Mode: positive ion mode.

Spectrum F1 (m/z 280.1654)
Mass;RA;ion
88.0762;100;C4H10NO+
193.0971;67;C10H13N2O2+
175.0865;21;C10H11N2O+
280.1652;20;C14H22N3O3+ (precursor)
114.0915;13;C6H12NO+
194.1004;9;
89.0805;5;
158.1195;5;
149.0728;3;
Assignment: Best ion formula, uncertain: C14H22N3O3+. Estimated probability 0.52. RT 110 s.

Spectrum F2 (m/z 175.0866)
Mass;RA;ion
175.0866;100;C10H11N2O+ (precursor)
133.0761;30;C8H9N2+
149.0709;17;C8H9N2O+
159.0553;17;C9H7N2O+
131.0604;16;C8H7N2+
114.0916;15;
128.1451;12;
123.0933;10;
128.9507;9;
146.9613;8;
125.0031;6;
160.0634;5;C9H8N2O+•
106.0666;4;
153.9581;4;
135.9469;3;
83.0868;3;
159.0938;3;
87.0455;3;
157.0771;3;C10H9N2+
132.0691;3;
106.9929;3;
167.0832;3;
115.0958;2;
88.9695;2;
118.0539;2;
158.0042;2;
103.0400;1;
132.1030;1;
Assignment: Ion C10H11N2O+, likely [M+H]+ of C10H10N2O; structure open. Estimated probability 0.90. RT 131 s.

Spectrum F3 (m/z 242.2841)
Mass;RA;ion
242.2839;100;C16H36N+ (precursor)
142.1589;14;C9H20N+
200.2370;10;C13H30N+
186.2215;7;C12H28N+
201.2404;4;
184.2058;3;C12H26N+
100.1124;2;C6H14N+
143.1624;1;
149.0708;1;
187.2248;1;
130.1589;1;C8H20N+
116.1436;1;C7H18N+
181.0615;1;
163.0275;1;
198.2216;1;
Assignment: Best structure, with high confidence: Tetrabutylammonium, CCCC[N+](CCCC)(CCCC)CCCC (C16H36N, [M]+). Likely class: Organonitrogen compounds. Estimated probability 0.92. RT 233 s.
Possible structures for C16H36N [M]+ (probability): Tetrabutylammonium, CCCC[N+](CCCC)(CCCC)CCCC: 0.92; not listed: 0.08

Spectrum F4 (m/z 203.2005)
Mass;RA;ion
97.1015;100;C7H13+
83.0860;73;C6H11+
111.1170;37;C8H15+
85.1016;10;C6H13+
98.1048;9;
84.0893;6;
112.1203;4;
Assignment: Ion C12H27O2+, likely [M+H]+ of C12H26O2; structure open. Likely class: Fatty Acyls. Estimated probability 0.98. RT 273 s.
Possible structures for C12H26O2 [M+H]+ (probability): 1,12-Dodecanediol, OCCCCCCCCCCCCO: 0.09; 10-methylundecane-1,2-diol, CC(C)CCCCCCCC(O)CO: 0.03; not listed: 0.88

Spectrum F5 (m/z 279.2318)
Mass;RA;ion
279.2313;100;C18H31O2+ (precursor)
81.0704;98;C6H9+
95.0859;98;C7H11+
109.1014;55;C8H13+
113.0963;52;C7H13O+
85.1017;47;C6H13+
233.1533;43;
133.1011;30;C10H13+
123.1169;29;C9H15+
135.1167;28;C10H15+
121.1013;28;C9H13+
93.0702;27;C7H9+
107.0858;22;C8H11+
261.2213;21;C18H29O+
219.0798;18;
149.1324;17;C11H17+
79.0548;14;C6H7+
91.0546;14;C7H7+
127.1117;14;C8H15O+
83.0860;13;C6H11+
137.1326;12;C10H17+
119.0870;10;
97.1015;9;C7H13+
153.1273;9;C10H17O+
243.2101;9;C18H27+
147.1170;9;C11H15+
131.0856;8;C10H11+
234.1568;8;
Assignment: Composition C18H31O2+; not identified further. Estimated probability 1.00. RT 289 s.

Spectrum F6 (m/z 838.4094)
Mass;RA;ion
155.0701;100;
173.0807;34;C8H13O4+
217.1067;32;C10H17O5+
270.3150;31;C18H40N+
821.3791;17;C38H61O19+
111.0442;15;C6H7O2+
822.3815;10;C37H60NO19+
156.0734;10;
433.2063;9;C20H33O10+
389.1800;9;C18H29O9+
271.3184;8;
83.0497;6;C5H7O+
127.0754;6;C7H11O2+
129.0546;4;
218.1101;4;
199.0964;3;
174.0839;3;
Assignment: Composition C38H64NO19+; not identified further. Estimated probability 0.94. RT 327 s.

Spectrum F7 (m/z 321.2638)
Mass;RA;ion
89.0602;100;
133.0859;34;
195.1226;19;C8H19O5+
85.1017;18;C6H13+
217.1068;14;
107.0706;8;C4H11O3+
173.0808;7;
155.0701;7;
177.1120;6;
90.0634;5;
151.0965;5;C6H15O4+
321.2658;5;C17H37O5+ (precursor)
111.0443;4;
Assignment: Ion C17H37O5+, likely [M+H]+ of C17H36O5; structure open. Likely class: Organooxygen compounds. Estimated probability 0.98. RT 340 s.
Possible structures for C17H36O5 [M+H]+ (probability): 2-[2-[2-(2-nonoxyethoxy)ethoxy]ethoxy]ethanol, CCCCCCCCCOCCOCCOCCOCCO: 0.49; 2-[2-[2-[2-(7-methyloctoxy)ethoxy]ethoxy]ethoxy]ethanol, CC(C)CCCCCCOCCOCCOCCOCCO: 0.04; 2-[2-[2-[2-(2-methyloctoxy)ethoxy]ethoxy]ethoxy]ethanol, CCCCCCC(C)COCCOCCOCCOCCO: 0.04; 2-[2-[2-[2-(3-methyloctoxy)ethoxy]ethoxy]ethoxy]ethanol, CCCCCC(C)CCOCCOCCOCCOCCO: 0.04; 2-[2-[2-[2-(6-methyloctoxy)ethoxy]ethoxy]ethoxy]ethanol, CCC(C)CCCCCOCCOCCOCCOCCO: 0.03; not listed: 0.36

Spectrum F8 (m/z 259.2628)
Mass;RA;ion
97.1016;100;C7H13+
83.0860;89;C6H11+
111.1170;44;C8H15+
155.0701;27;
85.1017;14;C6H13+
98.1048;9;
173.0807;8;
125.1326;8;C9H17+
84.0894;7;
112.1203;5;
111.0442;4;
114.0915;4;
81.0704;4;C6H9+
95.0860;4;
Assignment: Ion C16H35O2+, likely [M+H]+ of C16H34O2; structure open. Estimated probability 0.95. RT 378 s.
Possible structures for C16H34O2 [M+H]+ (probability): 1,16-Hexadecanediol, OCCCCCCCCCCCCCCCCO: 0.12; hexadecane-1,15-diol, CC(O)CCCCCCCCCCCCCCO: 0.05; hexadecane-1,9-diol, CCCCCCCC(O)CCCCCCCCO (in silico): 0.04; hexadecane-1,12-diol, CCCCC(O)CCCCCCCCCCCO: 0.04; hexadecane-1,6-diol, CCCCCCCCCCC(O)CCCCCO (in silico): 0.03; not listed: 0.72

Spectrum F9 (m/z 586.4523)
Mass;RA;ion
89.0601;100;C4H9O2+
133.0859;57;C6H13O3+
85.1017;20;C6H13+
177.1120;18;C8H17O4+
103.0756;10;C5H11O2+
117.0911;7;C6H13O2+
243.2316;7;C15H31O2+
87.0445;7;C4H7O2+
114.0915;6;
569.4255;5;C29H61O10+
90.0634;5;
287.2575;5;C17H35O3+
134.0892;4;
155.0701;4;
447.3463;4;
97.1015;4;
415.2532;3;
221.1380;3;
155.1792;3;
Assignment: Composition C29H64NO10+; not identified further. Likely class: Organooxygen compounds. Estimated probability 1.00. RT 388 s.

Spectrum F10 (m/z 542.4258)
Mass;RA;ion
89.0602;100;C4H9O2+
133.0859;54;C6H13O3+
114.0915;27;
103.0756;25;C5H11O2+
177.1119;20;C8H17O4+
85.1017;18;C6H13+
525.3988;8;C27H57O9+
243.2316;8;C15H31O2+
155.0702;6;
117.0912;6;C6H13O2+
371.2267;6;C16H35O9+
87.0445;5;C4H7O2+
447.3463;5;
285.0085;5;
147.1013;5;C7H15O3+
90.0634;5;
287.2575;5;C17H35O3+
134.0894;4;
97.1015;4;C7H13+
299.0612;4;
99.1171;4;
526.4022;3;
221.1381;3;
Assignment: Composition C27H60NO9+; not identified further. Likely class: Organooxygen compounds. Estimated probability 0.99. RT 394 s.

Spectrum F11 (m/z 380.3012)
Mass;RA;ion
89.0602;100;C4H9O2+
195.1226;54;C8H19O5+
133.0860;46;C6H13O3+
335.2788;45;C18H39O5+
85.1017;26;C6H13+
177.1121;11;C8H17O4+
336.2826;10;
107.0706;8;C4H11O3+
151.0966;6;C6H15O4+
120.9956;6;
339.2207;5;
229.2158;5;C14H29O2+
196.1260;5;
90.0645;5;
103.0757;4;C5H11O2+
83.0861;4;
205.1070;4;
223.1176;3;
Assignment: Ion C19H42NO6+, likely [M+NH4]+ of C19H38O6; structure open. Estimated probability 0.97. RT 413 s.
Possible structures for C19H38O6 [M+NH4]+ (probability): CCCCCCCCCCOCCOCCOCCOCCOC=O (in silico): 0.18; not listed: 0.82

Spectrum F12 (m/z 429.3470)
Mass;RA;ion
167.1177;100;C9H15N2O+
429.3472;100;C27H45N2O2+ (precursor)
149.1072;43;C9H13N2+
123.0919;31;C7H11N2+
122.0840;16;C7H10N2+•
103.0757;15;C5H11O2+
150.0913;11;C9H12NO+
89.0602;11;
168.1018;10;C9H14NO2+
168.1211;10;
385.3206;9;C25H41N2O+
120.0810;9;C8H10N+
134.0836;9;
81.0704;7;C6H9+
95.0859;7;C7H11+
175.0865;7;C10H11N2O+
149.0708;6;C8H9N2O+
133.0857;6;
411.3391;6;C27H43N2O+
132.0805;5;C9H10N+
83.0861;5;C6H11+
124.0760;5;C7H10NO+
147.0914;5;C9H11N2+
109.1017;4;C8H13+
150.1104;4;
151.1228;4;C9H15N2+
106.0655;4;C7H8N+
193.0973;3;
Assignment: Ion C27H45N2O2+, likely [M+H]+ of C27H44N2O2; structure open. Estimated probability 0.85. RT 443 s.

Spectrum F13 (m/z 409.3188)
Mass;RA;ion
409.3186;100;C25H42N2NaO+ (precursor)
123.0918;14;C7H11N2+
259.2418;10;
89.0611;5;
177.1640;5;C13H21+
103.0758;3;
133.0861;3;
135.1166;3;C10H15+
128.1085;2;
95.0869;2;
149.0727;2;
95.0171;2;
189.1663;2;
109.1026;2;
81.0712;1;
147.0489;1;
225.0459;1;
121.1027;1;
97.1022;1;C7H13+
106.0662;1;C7H8N+
149.1340;1;
260.2491;1;
83.0866;1;C6H11+
195.1248;1;
107.0868;1;
108.0688;1;
93.0709;1;
85.1023;1;
Assignment: Ion C25H42N2NaO+, likely [M+Na]+ of C25H42N2O; structure open. This ion alone may not settle the call. Estimated probability 0.90. RT 477 s.

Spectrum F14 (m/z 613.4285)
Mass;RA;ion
613.4282;100;C32H62NaO9+ (precursor)
103.0757;20;C5H11O2+
155.0701;15;
173.0807;11;C8H13O4+
217.1071;10;C10H17O5+
149.0709;9;
111.0443;8;C6H7O2+
123.0918;8;
89.0602;7;
85.0765;6;
387.3376;6;
147.1013;4;C7H15O3+
309.2784;4;
193.0970;3;
133.0860;3;
95.0163;3;
219.0760;3;
147.0469;3;
270.3153;2;
130.1590;2;
388.3421;2;
129.0548;2;C6H9O3+
411.2552;2;
208.1015;2;
83.0860;2;C6H11+
413.3146;2;
200.2400;2;
91.0579;1;
Assignment: Ion C32H62NaO9+, likely [M+Na]+ of C32H62O9; structure open. This ion alone may not settle the call. Estimated probability 0.91. RT 498 s.

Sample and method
Source: Homo sapiens
Acquired on: Q Exactive
Study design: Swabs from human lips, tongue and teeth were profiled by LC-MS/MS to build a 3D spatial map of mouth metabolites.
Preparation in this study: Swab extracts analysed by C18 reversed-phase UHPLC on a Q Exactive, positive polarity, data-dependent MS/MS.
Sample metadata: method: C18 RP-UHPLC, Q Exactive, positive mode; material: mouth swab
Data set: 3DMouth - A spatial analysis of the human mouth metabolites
Keywords: Human, Swab, Mouth, Teeth
